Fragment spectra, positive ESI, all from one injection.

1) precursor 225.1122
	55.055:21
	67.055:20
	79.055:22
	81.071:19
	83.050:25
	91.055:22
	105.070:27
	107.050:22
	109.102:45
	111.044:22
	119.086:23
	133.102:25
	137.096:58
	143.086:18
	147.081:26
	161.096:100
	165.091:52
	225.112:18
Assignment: The ion is C12H17O4+. CE 27.5.
Fragment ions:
  225.112 C12H17O4+ (precursor)
  165.091 C10H13O2+
  161.096 C11H13O+
  147.081 C10H11O+
  143.086 C11H11+
  137.096 C9H13O+
  133.102 C10H13+
  119.086 C9H11+
  111.044 C6H7O2+
  109.102 C8H13+
  107.050 C7H7O+
  105.070 C8H9+
  91.055 C7H7+
  83.050 C5H7O+
  81.071 C6H9+
  79.055 C6H7+
  67.055 C5H7+
  55.055 C4H7+

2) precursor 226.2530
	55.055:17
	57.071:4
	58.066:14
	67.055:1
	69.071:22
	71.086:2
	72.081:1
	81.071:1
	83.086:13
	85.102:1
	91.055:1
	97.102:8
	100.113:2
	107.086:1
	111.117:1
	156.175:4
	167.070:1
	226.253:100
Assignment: Likely formula C15H31N ([M+H]+, ion C15H32N+). CE 27.5.
Fragment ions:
  226.253 C15H32N+ (precursor)
  156.175 C10H22N+
  111.117 C8H15+
  100.113 C6H14N+
  97.102 C7H13+
  83.086 C6H11+
  72.081 C4H10N+
  71.086 C5H11+
  69.071 C5H9+
  67.055 C5H7+
  58.066 C3H8N+
  57.071 C4H9+
  55.055 C4H7+
Candidates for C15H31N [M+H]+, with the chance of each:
  2-methyl-6-nonylpiperidine, CCCCCCCCCC1CCCC(C)N1 (0.28)
  Pyrrolidine, 2-butyl-5-heptyl-, (2R,5R)-rel-, CCCCCCCC1CCC(CCCC)N1 (0.09)
  2,6-dipentylpiperidine, CCCCCC1CCCC(CCCCC)N1 (0.04)
  2-hexyl-5-pentylpyrrolidine, CCCCCCC1CCC(CCCCC)N1 (0.04)
  none of these (0.55)

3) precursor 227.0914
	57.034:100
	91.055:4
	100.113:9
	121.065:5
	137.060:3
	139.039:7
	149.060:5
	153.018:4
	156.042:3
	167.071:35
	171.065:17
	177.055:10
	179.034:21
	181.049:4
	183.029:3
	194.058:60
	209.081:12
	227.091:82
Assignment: Likely formula C11H14O5 ([M+H]+, ion C11H15O5+). Class: Organooxygen compounds. CE 27.5.
Fragment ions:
  227.091 C11H15O5+ (precursor)
  209.081 C11H13O4+
  194.058 C10H10O4+•
  181.049 C9H9O4+
  179.034 C9H7O4+
  177.055 C10H9O3+
  171.065 C8H11O4+
  167.071 C9H11O3+
  149.060 C9H9O2+
  139.039 C7H7O3+
  121.065 C8H9O+
  91.055 C7H7+
  57.034 C3H5O+
Candidates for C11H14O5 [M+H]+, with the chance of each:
  4-hydroxy-5-propionyl-1,3-di-o-methylpyrogallol, CCC(=O)c1cc(OC)c(O)c(OC)c1O (0.16)
  CCC(=O)c1cc(O)c(OC)c(OC)c1O (in silico) (0.03)
  none of these (0.81)

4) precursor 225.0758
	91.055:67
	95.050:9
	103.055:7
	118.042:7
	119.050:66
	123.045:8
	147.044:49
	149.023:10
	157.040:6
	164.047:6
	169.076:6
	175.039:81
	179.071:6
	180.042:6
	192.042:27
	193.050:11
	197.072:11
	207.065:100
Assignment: Putatively Sinapic acid (C11H12O5, [M+H]+): c1(OC)cc(C=CC(=O)O)cc(OC)c1O. CE 27.5.
Fragment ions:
  207.065 C11H11O4+
  192.042 C10H8O4+•
  179.071 C10H11O3+
  175.039 C10H7O3+
  149.023 C8H5O3+
  147.044 C9H7O2+ coumaroyl acylium
  123.045 C7H7O2+
  119.050 C8H7O+
  103.055 C8H7+
  95.050 C6H7O+
  91.055 C7H7+ benzyl/tropylium

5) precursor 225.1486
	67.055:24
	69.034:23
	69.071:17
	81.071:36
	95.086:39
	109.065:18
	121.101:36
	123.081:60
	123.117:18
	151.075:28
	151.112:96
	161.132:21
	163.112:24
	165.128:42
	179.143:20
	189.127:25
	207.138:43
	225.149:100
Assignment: Likely formula C13H20O3 ([M+H]+, ion C13H21O3+). CE 27.5.
Fragment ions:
  225.149 C13H21O3+ (precursor)
  207.138 C13H19O2+
  189.127 C13H17O+
  179.143 C12H19O+
  165.128 C11H17O+
  163.112 C11H15O+
  161.132 C12H17+
  151.112 C10H15O+
  151.075 C9H11O2+
  123.117 C9H15+
  123.081 C8H11O+
  121.101 C9H13+
  109.065 C7H9O+
  95.086 C7H11+
  81.071 C6H9+
  69.071 C5H9+
  69.034 C4H5O+
  67.055 C5H7+

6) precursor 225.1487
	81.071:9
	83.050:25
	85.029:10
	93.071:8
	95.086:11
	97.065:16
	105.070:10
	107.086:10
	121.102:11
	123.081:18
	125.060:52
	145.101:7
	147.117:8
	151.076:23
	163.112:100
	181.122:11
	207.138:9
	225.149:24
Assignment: Likely formula C13H20O3 ([M+H]+, ion C13H21O3+). CE 27.5.
Fragment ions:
  225.149 C13H21O3+ (precursor)
  207.138 C13H19O2+
  181.122 C11H17O2+
  163.112 C11H15O+
  151.076 C9H11O2+
  147.117 C11H15+
  145.101 C11H13+
  125.060 C7H9O2+
  123.081 C8H11O+
  121.102 C9H13+
  107.086 C8H11+
  105.070 C8H9+
  97.065 C6H9O+
  95.086 C7H11+
  93.071 C7H9+
  85.029 C4H5O2+
  83.050 C5H7O+
  81.071 C6H9+

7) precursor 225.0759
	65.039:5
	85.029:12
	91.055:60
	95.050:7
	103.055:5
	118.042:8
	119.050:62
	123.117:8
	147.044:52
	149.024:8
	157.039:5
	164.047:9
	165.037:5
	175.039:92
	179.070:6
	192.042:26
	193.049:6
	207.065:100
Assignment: Level 2: Sinapic acid | C11H12O5 | [M+H]+ | COc1cc(C=CC(=O)O)cc(OC)c1O. Belongs to Phenylpropanoids and polyketides / Cinnamic acids and derivatives. CE 27.5.
Fragment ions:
  207.065 C11H11O4+
  192.042 C10H8O4+•
  179.070 C10H11O3+
  175.039 C10H7O3+
  149.024 C8H5O3+
  147.044 C9H7O2+ coumaroyl acylium
  119.050 C8H7O+
  103.055 C8H7+
  95.050 C6H7O+
  91.055 C7H7+ benzyl/tropylium
  65.039 C5H5+

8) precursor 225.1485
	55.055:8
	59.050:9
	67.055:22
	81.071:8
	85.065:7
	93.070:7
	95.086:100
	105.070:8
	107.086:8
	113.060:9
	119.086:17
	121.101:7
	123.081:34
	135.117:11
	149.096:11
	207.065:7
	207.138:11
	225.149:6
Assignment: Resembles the [M+H]+ spectrum of Jasmonic acid (CCC=CCC1C(=O)CCC1CC(=O)O, m/z 211.1329); the precursor differs by +CH2. That gives C13H20O3 ([M+H]+). The link is tentative. CE 27.5.
Fragment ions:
  225.149 C13H21O3+ (precursor)
  135.117 C10H15+
  123.081 C8H11O+
  121.101 C9H13+
  119.086 C9H11+
  113.060 C6H9O2+
  107.086 C8H11+
  105.070 C8H9+
  95.086 C7H11+
  93.070 C7H9+
  85.065 C5H9O+
  81.071 C6H9+
  67.055 C5H7+
  55.055 C4H7+

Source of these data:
Organism listed for the study: Persicaria chinensis
MS platform: Q Exactive
Study: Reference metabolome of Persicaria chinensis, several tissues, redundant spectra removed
